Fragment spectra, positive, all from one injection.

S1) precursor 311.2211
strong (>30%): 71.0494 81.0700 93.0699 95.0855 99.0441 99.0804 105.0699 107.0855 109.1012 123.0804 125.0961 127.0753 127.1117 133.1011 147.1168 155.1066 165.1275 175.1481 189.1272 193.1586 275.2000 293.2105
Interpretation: The ion is C18H31O4+. Estimated probability 1.00. Eluted at 2.6 min.
Assigned peaks: 71.0494: C4H7O+; 81.0700: C6H9+; 93.0699: C7H9+; 95.0855: C7H11+; 99.0441: C5H7O2+; 99.0804: C6H11O+; 105.0699: C8H9+; 107.0855: C8H11+; 109.1012: C8H13+; 127.0753: C7H11O2+; 127.1117: C8H15O+; 133.1011: C10H13+; 147.1168: C11H15+; 155.1066: C9H15O2+; 165.1275: C11H17O+; 175.1481: C13H19+; 193.1586: C13H21O+; 275.2000: C18H27O2+; 293.2105: C18H29O3+

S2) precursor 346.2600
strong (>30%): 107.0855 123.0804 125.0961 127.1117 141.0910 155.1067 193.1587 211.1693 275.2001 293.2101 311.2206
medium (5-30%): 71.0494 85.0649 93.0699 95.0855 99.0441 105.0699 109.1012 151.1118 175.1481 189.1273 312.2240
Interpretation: C18H36NO5+; most likely C18H32O5 as [M+NH4]+. No structure assigned. Estimated probability 0.92. Eluted at 2.7 min.
Assigned peaks: 71.0494: C4H7O+; 85.0649: C5H9O+; 93.0699: C7H9+; 95.0855: C7H11+; 99.0441: C5H7O2+; 105.0699: C8H9+; 107.0855: C8H11+; 109.1012: C8H13+; 127.1117: C8H15O+; 141.0910: C8H13O2+; 151.1118: C10H15O+; 155.1067: C9H15O2+; 175.1481: C13H19+; 189.1273: C13H17O+; 211.1693: C13H23O2+; 275.2001: C18H27O2+; 293.2101: C18H29O3+; 311.2206: C18H31O4+

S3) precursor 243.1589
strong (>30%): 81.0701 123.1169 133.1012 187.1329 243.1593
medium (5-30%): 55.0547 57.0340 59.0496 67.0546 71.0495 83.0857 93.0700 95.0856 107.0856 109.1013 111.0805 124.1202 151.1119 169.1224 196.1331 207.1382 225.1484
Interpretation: C13H23O4+; most likely C13H22O4 as [M+H]+. No structure assigned. Estimated probability 0.93. Eluted at 2.5 min.
Assigned peaks: 55.0547: C4H7+; 57.0340: C3H5O+; 59.0496: C3H7O+; 67.0546: C5H7+; 71.0495: C4H7O+; 81.0701: C6H9+; 83.0857: C6H11+; 93.0700: C7H9+; 95.0856: C7H11+; 107.0856: C8H11+; 109.1013: C8H13+; 111.0805: C7H11O+; 123.1169: C9H15+; 133.1012: C10H13+; 151.1119: C10H15O+; 169.1224: C10H17O2+; 187.1329: C10H19O3+; 207.1382: C13H19O2+; 225.1484: C13H21O3+; 243.1593: precursor

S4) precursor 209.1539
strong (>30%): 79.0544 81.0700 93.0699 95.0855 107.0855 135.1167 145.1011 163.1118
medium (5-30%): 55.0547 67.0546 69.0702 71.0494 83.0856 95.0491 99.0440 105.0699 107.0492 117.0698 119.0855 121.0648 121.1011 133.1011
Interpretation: The ion is C13H21O2+. Estimated probability 1.00. Eluted at 2.7 min.
Assigned peaks: 55.0547: C4H7+; 67.0546: C5H7+; 69.0702: C5H9+; 71.0494: C4H7O+; 79.0544: C6H7+; 81.0700: C6H9+; 83.0856: C6H11+; 93.0699: C7H9+; 95.0491: C6H7O+; 95.0855: C7H11+; 99.0440: C5H7O2+; 105.0699: C8H9+; 107.0492: C7H7O+; 107.0855: C8H11+; 119.0855: C9H11+; 121.0648: C8H9O+; 133.1011: C10H13+; 135.1167: C10H15+; 145.1011: C11H13+; 163.1118: C11H15O+

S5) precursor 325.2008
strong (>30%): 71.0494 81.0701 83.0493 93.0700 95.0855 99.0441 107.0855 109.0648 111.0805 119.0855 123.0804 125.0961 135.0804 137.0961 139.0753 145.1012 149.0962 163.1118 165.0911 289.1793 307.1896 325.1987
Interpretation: The ion is C18H29O5+. Estimated probability 1.00. Eluted at 2.8 min.
Assigned peaks: 71.0494: C4H7O+; 81.0701: C6H9+; 83.0493: C5H7O+; 93.0700: C7H9+; 95.0855: C7H11+; 99.0441: C5H7O2+; 107.0855: C8H11+; 109.0648: C7H9O+; 111.0805: C7H11O+; 119.0855: C9H11+; 137.0961: C9H13O+; 139.0753: C8H11O2+; 145.1012: C11H13+; 149.0962: C10H13O+; 163.1118: C11H15O+; 165.0911: C10H13O2+; 289.1793: C18H25O3+; 307.1896: C18H27O4+; 325.1987: precursor

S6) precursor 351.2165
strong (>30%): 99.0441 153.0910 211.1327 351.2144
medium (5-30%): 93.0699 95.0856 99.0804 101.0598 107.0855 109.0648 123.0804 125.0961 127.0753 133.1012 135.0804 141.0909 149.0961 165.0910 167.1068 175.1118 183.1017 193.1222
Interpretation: The ion is C20H31O5+. Estimated probability 1.00. Eluted at 2.7 min.
Assigned peaks: 93.0699: C7H9+; 95.0856: C7H11+; 99.0441: C5H7O2+; 99.0804: C6H11O+; 101.0598: C5H9O2+; 107.0855: C8H11+; 109.0648: C7H9O+; 127.0753: C7H11O2+; 133.1012: C10H13+; 141.0909: C8H13O2+; 149.0961: C10H13O+; 153.0910: C9H13O2+; 165.0910: C10H13O2+; 167.1068: C10H15O2+; 175.1118: C12H15O+; 183.1017: C10H15O3+; 193.1222: C12H17O2+; 211.1327: C12H19O3+; 351.2144: precursor

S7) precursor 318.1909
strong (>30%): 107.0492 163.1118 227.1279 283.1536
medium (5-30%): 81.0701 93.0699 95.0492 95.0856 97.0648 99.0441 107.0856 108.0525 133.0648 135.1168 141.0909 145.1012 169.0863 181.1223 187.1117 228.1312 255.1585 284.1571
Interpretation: C15H28NO6+; most likely C15H24O6 as [M+NH4]+. No structure assigned. Estimated probability 0.93. Eluted at 2.6 min.
Assigned peaks: 81.0701: C6H9+; 93.0699: C7H9+; 95.0492: C6H7O+; 95.0856: C7H11+; 97.0648: C6H9O+; 99.0441: C5H7O2+; 107.0492: C7H7O+; 107.0856: C8H11+; 133.0648: C9H9O+; 135.1168: C10H15+; 141.0909: C8H13O2+; 145.1012: C11H13+; 163.1118: C11H15O+; 169.0863: C9H13O3+; 181.1223: C11H17O2+; 187.1117: C13H15O+; 227.1279: C12H19O4+; 255.1585: C14H23O4+; 283.1536: C15H23O5+

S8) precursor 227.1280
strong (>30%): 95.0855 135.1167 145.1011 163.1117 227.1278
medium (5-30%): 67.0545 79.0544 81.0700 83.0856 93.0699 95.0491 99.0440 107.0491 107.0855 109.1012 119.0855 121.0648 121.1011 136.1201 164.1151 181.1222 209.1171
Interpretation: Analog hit: Dodecanedioic acid | O=C(O)CCCCCCCCCCC(=O)O | [M+H]+ | delta -4.0313 | -H4. So [M+H]+ of C12H18O4. Treat the relationship as a lead only. Eluted at 2.7 min.
Assigned peaks: 67.0545: C5H7+; 79.0544: C6H7+; 81.0700: C6H9+; 83.0856: C6H11+; 93.0699: C7H9+; 95.0491: C6H7O+; 95.0855: C7H11+; 107.0491: C7H7O+; 107.0855: C8H11+; 109.1012: C8H13+; 119.0855: C9H11+; 121.0648: C8H9O+; 135.1167: C10H15+; 145.1011: C11H13+; 163.1117: C11H15O+; 181.1222: C11H17O2+; 209.1171: C12H17O3+; 227.1278: precursor

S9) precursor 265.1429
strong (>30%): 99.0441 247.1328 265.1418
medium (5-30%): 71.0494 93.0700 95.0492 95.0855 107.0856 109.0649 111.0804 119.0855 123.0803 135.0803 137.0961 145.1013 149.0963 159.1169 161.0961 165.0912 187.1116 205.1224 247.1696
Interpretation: The ion is C15H21O4+. Estimated probability 1.00. Eluted at 2.5 min.
Assigned peaks: 71.0494: C4H7O+; 93.0700: C7H9+; 95.0492: C6H7O+; 95.0855: C7H11+; 99.0441: C5H7O2+; 107.0856: C8H11+; 109.0649: C7H9O+; 111.0804: C7H11O+; 119.0855: C9H11+; 137.0961: C9H13O+; 145.1013: C11H13+; 149.0963: C10H13O+; 159.1169: C12H15+; 161.0961: C11H13O+; 165.0912: C10H13O2+; 187.1116: C13H15O+; 205.1224: C13H17O2+; 247.1328: C15H19O3+; 265.1418: precursor

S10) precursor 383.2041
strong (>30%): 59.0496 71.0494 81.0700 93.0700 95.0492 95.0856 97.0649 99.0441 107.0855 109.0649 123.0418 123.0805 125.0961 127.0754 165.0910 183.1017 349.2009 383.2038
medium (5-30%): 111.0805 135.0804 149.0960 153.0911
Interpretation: The ion is C20H31O7+. This ion alone may not settle the call. Estimated probability 0.91. Eluted at 2.7 min.
Assigned peaks: 59.0496: C3H7O+; 71.0494: C4H7O+; 81.0700: C6H9+; 93.0700: C7H9+; 95.0492: C6H7O+; 95.0856: C7H11+; 97.0649: C6H9O+; 99.0441: C5H7O2+; 107.0855: C8H11+; 109.0649: C7H9O+; 111.0805: C7H11O+; 127.0754: C7H11O2+; 149.0960: C10H13O+; 153.0911: C9H13O2+; 165.0910: C10H13O2+; 183.1017: C10H15O3+; 383.2038: precursor

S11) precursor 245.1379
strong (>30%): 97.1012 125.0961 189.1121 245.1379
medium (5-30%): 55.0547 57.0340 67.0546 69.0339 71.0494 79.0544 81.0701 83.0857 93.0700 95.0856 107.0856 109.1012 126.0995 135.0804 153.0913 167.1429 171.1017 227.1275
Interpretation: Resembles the [M+H]+ spectrum of Diethyl 2-methyl-3-oxosuccinate (CCOC(=O)C(=O)C(C)C(=O)OCC, m/z 203.0914); the precursor differs by +C3H6. Likely C12H20O5, observed as [M+H]+. The scaffold is a hypothesis. Eluted at 3.1 min.
Assigned peaks: 55.0547: C4H7+; 57.0340: C3H5O+; 67.0546: C5H7+; 69.0339: C4H5O+; 71.0494: C4H7O+; 79.0544: C6H7+; 81.0701: C6H9+; 83.0857: C6H11+; 93.0700: C7H9+; 97.1012: C7H13+; 107.0856: C8H11+; 109.1012: C8H13+; 153.0913: C9H13O2+; 167.1429: C11H19O+; 171.1017: C9H15O3+; 189.1121: C9H17O4+; 245.1379: precursor

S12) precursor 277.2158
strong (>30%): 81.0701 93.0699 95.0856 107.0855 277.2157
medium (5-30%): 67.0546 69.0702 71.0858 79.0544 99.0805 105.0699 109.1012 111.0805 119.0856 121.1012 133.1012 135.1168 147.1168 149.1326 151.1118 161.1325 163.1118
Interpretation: The ion is C18H29O2+. Estimated probability 1.00. Eluted at 2.9 min.
Assigned peaks: 67.0546: C5H7+; 69.0702: C5H9+; 71.0858: C5H11+; 79.0544: C6H7+; 81.0701: C6H9+; 93.0699: C7H9+; 95.0856: C7H11+; 99.0805: C6H11O+; 105.0699: C8H9+; 107.0855: C8H11+; 109.1012: C8H13+; 111.0805: C7H11O+; 119.0856: C9H11+; 133.1012: C10H13+; 135.1168: C10H15+; 147.1168: C11H15+; 149.1326: C11H17+; 151.1118: C10H15O+; 161.1325: C12H17+; 163.1118: C11H15O+; 277.2157: precursor

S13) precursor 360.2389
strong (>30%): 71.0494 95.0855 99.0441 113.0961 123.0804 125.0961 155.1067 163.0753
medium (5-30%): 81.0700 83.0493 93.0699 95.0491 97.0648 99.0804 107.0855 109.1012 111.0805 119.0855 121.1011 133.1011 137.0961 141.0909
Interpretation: C18H34NO6+; most likely C18H30O6 as [M+NH4]+. No structure assigned. Estimated probability 0.96. Eluted at 3.1 min.
Assigned peaks: 71.0494: C4H7O+; 81.0700: C6H9+; 83.0493: C5H7O+; 93.0699: C7H9+; 95.0491: C6H7O+; 95.0855: C7H11+; 97.0648: C6H9O+; 99.0441: C5H7O2+; 99.0804: C6H11O+; 107.0855: C8H11+; 109.1012: C8H13+; 111.0805: C7H11O+; 113.0961: C7H13O+; 119.0855: C9H11+; 133.1011: C10H13+; 137.0961: C9H13O+; 141.0909: C8H13O2+; 155.1067: C9H15O2+; 163.0753: C10H11O2+

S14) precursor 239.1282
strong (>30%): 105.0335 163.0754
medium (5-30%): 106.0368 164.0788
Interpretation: C13H19O4+; most likely C13H18O4 as [M+H]+. No structure assigned. Estimated probability 0.97. Eluted at 2.9 min.
Assigned peaks: 105.0335: C7H5O+; 163.0754: C10H11O2+

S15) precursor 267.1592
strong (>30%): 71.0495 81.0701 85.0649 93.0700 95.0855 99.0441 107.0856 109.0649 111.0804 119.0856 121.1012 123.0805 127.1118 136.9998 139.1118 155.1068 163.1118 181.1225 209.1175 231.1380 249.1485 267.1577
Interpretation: The ion is C15H23O4+. Estimated probability 1.00. Eluted at 2.9 min.
Assigned peaks: 71.0495: C4H7O+; 81.0701: C6H9+; 85.0649: C5H9O+; 93.0700: C7H9+; 95.0855: C7H11+; 99.0441: C5H7O2+; 107.0856: C8H11+; 109.0649: C7H9O+; 111.0804: C7H11O+; 119.0856: C9H11+; 127.1118: C8H15O+; 139.1118: C9H15O+; 155.1068: C9H15O2+; 163.1118: C11H15O+; 181.1225: C11H17O2+; 209.1175: C12H17O3+; 231.1380: C15H19O2+; 249.1485: C15H21O3+; 267.1577: precursor

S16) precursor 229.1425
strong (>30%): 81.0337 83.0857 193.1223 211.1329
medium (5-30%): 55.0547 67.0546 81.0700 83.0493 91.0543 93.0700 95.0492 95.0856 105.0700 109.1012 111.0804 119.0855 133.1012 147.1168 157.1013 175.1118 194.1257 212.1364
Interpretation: The ion is C12H21O4+. Estimated probability 1.00. Eluted at 3.2 min.
Assigned peaks: 55.0547: C4H7+; 67.0546: C5H7+; 81.0337: C5H5O+; 81.0700: C6H9+; 83.0493: C5H7O+; 83.0857: C6H11+; 91.0543: C7H7+; 93.0700: C7H9+; 95.0492: C6H7O+; 95.0856: C7H11+; 105.0700: C8H9+; 109.1012: C8H13+; 111.0804: C7H11O+; 119.0855: C9H11+; 133.1012: C10H13+; 147.1168: C11H15+; 157.1013: C12H13+; 175.1118: C12H15O+; 193.1223: C12H17O2+; 211.1329: C12H19O3+

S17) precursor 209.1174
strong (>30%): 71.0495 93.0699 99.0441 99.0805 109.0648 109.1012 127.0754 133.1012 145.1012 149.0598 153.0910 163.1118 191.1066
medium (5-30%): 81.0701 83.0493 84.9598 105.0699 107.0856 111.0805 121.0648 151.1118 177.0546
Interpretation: The ion is C12H17O3+. Estimated probability 0.99. Eluted at 2.6 min.
Assigned peaks: 71.0495: C4H7O+; 81.0701: C6H9+; 83.0493: C5H7O+; 93.0699: C7H9+; 99.0441: C5H7O2+; 99.0805: C6H11O+; 105.0699: C8H9+; 107.0856: C8H11+; 109.0648: C7H9O+; 109.1012: C8H13+; 111.0805: C7H11O+; 121.0648: C8H9O+; 127.0754: C7H11O2+; 133.1012: C10H13+; 145.1012: C11H13+; 149.0598: C9H9O2+; 151.1118: C10H15O+; 153.0910: C9H13O2+; 163.1118: C11H15O+; 191.1066: C12H15O2+

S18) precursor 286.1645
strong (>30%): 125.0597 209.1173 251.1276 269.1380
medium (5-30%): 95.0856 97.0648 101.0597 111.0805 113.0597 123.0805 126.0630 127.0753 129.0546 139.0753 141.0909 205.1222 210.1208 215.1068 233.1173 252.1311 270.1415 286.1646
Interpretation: C14H24NO5+; most likely C14H20O5 as [M+NH4]+. No structure assigned. Estimated probability 0.99. Eluted at 2.3 min.
Possible structures for C14H20O5 [M+NH4]+ (probability): CC1(C2CCC(C3(C)CCC(=O)O3)O2)CCC(=O)O1 (47%); other (53%)
Assigned peaks: 95.0856: C7H11+; 97.0648: C6H9O+; 101.0597: C5H9O2+; 111.0805: C7H11O+; 113.0597: C6H9O2+; 125.0597: C7H9O2+; 127.0753: C7H11O2+; 129.0546: C6H9O3+; 139.0753: C8H11O2+; 141.0909: C8H13O2+; 205.1222: C13H17O2+; 209.1173: C12H17O3+; 215.1068: C14H15O2+; 233.1173: C14H17O3+; 251.1276: C14H19O4+; 269.1380: C14H21O5+; 286.1646: precursor

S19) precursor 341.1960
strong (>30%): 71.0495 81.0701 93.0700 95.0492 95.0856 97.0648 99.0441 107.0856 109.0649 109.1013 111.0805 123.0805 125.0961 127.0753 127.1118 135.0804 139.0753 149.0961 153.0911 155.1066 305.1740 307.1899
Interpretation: The ion is C18H29O6+. Estimated probability 0.98. Eluted at 2.9 min.
Assigned peaks: 71.0495: C4H7O+; 81.0701: C6H9+; 93.0700: C7H9+; 95.0492: C6H7O+; 95.0856: C7H11+; 97.0648: C6H9O+; 99.0441: C5H7O2+; 107.0856: C8H11+; 109.0649: C7H9O+; 109.1013: C8H13+; 111.0805: C7H11O+; 127.0753: C7H11O2+; 127.1118: C8H15O+; 139.0753: C8H11O2+; 149.0961: C10H13O+; 153.0911: C9H13O2+; 155.1066: C9H15O2+; 305.1740: C18H25O4+

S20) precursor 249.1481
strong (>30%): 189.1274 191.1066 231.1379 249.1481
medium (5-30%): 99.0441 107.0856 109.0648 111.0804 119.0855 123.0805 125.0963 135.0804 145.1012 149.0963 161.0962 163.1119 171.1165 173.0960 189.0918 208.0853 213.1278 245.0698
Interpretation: The ion is C15H21O3+. Estimated probability 1.00. Eluted at 2.3 min.
Assigned peaks: 99.0441: C5H7O2+; 107.0856: C8H11+; 109.0648: C7H9O+; 111.0804: C7H11O+; 119.0855: C9H11+; 145.1012: C11H13+; 149.0963: C10H13O+; 161.0962: C11H13O+; 163.1119: C11H15O+; 171.1165: C13H15+; 173.0960: C12H13O+; 189.0918: C12H13O2+; 189.1274: C13H17O+; 191.1066: C12H15O2+; 213.1278: C15H17O+; 231.1379: C15H19O2+; 249.1481: precursor

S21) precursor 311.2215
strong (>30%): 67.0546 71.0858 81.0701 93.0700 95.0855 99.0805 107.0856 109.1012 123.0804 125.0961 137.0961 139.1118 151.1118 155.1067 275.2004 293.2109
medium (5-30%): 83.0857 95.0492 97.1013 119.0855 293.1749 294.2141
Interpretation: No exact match. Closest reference: FA 18:3;O ([M+H]+ 295.2268), shifted by +15.9949 (+O). Likely C18H30O4, observed as [M+H]+. Treat the relationship as a lead only. Eluted at 3.2 min.
Assigned peaks: 67.0546: C5H7+; 71.0858: C5H11+; 81.0701: C6H9+; 83.0857: C6H11+; 93.0700: C7H9+; 95.0492: C6H7O+; 95.0855: C7H11+; 97.1013: C7H13+; 99.0805: C6H11O+; 107.0856: C8H11+; 109.1012: C8H13+; 119.0855: C9H11+; 137.0961: C9H13O+; 139.1118: C9H15O+; 151.1118: C10H15O+; 293.2109: C18H29O3+

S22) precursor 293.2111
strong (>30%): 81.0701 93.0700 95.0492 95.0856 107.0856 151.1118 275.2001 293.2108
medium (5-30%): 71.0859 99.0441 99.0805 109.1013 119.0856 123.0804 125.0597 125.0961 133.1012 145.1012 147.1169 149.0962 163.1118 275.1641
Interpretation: The ion is C18H29O3+. Estimated probability 1.00. Eluted at 3.2 min.
Assigned peaks: 71.0859: C5H11+; 81.0701: C6H9+; 93.0700: C7H9+; 95.0492: C6H7O+; 95.0856: C7H11+; 99.0441: C5H7O2+; 99.0805: C6H11O+; 107.0856: C8H11+; 109.1013: C8H13+; 119.0856: C9H11+; 125.0597: C7H9O2+; 133.1012: C10H13+; 145.1012: C11H13+; 147.1169: C11H15+; 149.0962: C10H13O+; 151.1118: C10H15O+; 163.1118: C11H15O+; 275.2001: C18H27O2+; 293.2108: precursor

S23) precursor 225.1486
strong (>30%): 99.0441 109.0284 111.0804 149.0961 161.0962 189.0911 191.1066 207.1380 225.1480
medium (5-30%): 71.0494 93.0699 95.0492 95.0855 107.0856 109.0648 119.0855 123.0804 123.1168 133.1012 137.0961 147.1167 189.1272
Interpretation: The ion is C13H21O3+. Estimated probability 1.00. Eluted at 2.4 min.
Assigned peaks: 71.0494: C4H7O+; 93.0699: C7H9+; 95.0492: C6H7O+; 95.0855: C7H11+; 99.0441: C5H7O2+; 107.0856: C8H11+; 109.0284: C6H5O2+; 109.0648: C7H9O+; 111.0804: C7H11O+; 119.0855: C9H11+; 123.1168: C9H15+; 133.1012: C10H13+; 137.0961: C9H13O+; 147.1167: C11H15+; 149.0961: C10H13O+; 161.0962: C11H13O+; 189.1272: C13H17O+; 191.1066: C12H15O2+; 207.1380: C13H19O2+; 225.1480: precursor

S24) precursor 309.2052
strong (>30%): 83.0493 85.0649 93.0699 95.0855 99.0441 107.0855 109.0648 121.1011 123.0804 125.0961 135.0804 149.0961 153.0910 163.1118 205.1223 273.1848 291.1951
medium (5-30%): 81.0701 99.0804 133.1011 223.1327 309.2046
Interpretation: The ion is C18H29O4+. Estimated probability 0.99. Eluted at 2.8 min.
Assigned peaks: 81.0701: C6H9+; 83.0493: C5H7O+; 85.0649: C5H9O+; 93.0699: C7H9+; 95.0855: C7H11+; 99.0441: C5H7O2+; 99.0804: C6H11O+; 107.0855: C8H11+; 109.0648: C7H9O+; 133.1011: C10H13+; 149.0961: C10H13O+; 153.0910: C9H13O2+; 163.1118: C11H15O+; 205.1223: C13H17O2+; 223.1327: C13H19O3+; 273.1848: C18H25O2+; 291.1951: C18H27O3+; 309.2046: precursor

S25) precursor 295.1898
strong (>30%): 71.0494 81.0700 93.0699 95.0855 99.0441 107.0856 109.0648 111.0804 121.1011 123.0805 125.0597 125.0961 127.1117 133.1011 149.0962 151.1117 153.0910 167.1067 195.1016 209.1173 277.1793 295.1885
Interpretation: The ion is C17H27O4+. Estimated probability 0.99. Eluted at 2.6 min.
Assigned peaks: 71.0494: C4H7O+; 81.0700: C6H9+; 93.0699: C7H9+; 95.0855: C7H11+; 99.0441: C5H7O2+; 107.0856: C8H11+; 109.0648: C7H9O+; 111.0804: C7H11O+; 125.0597: C7H9O2+; 127.1117: C8H15O+; 133.1011: C10H13+; 149.0962: C10H13O+; 151.1117: C10H15O+; 153.0910: C9H13O2+; 167.1067: C10H15O2+; 195.1016: C11H15O3+; 209.1173: C12H17O3+; 277.1793: C17H25O3+; 295.1885: precursor

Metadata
Organism: Homo sapiens
MS platform: Q Exactive
Sample: method: C18 reverse phase, positive ESI, Q Exactive; material: arm skin swab; time: day 2; extract: ethanol-water (9:1)
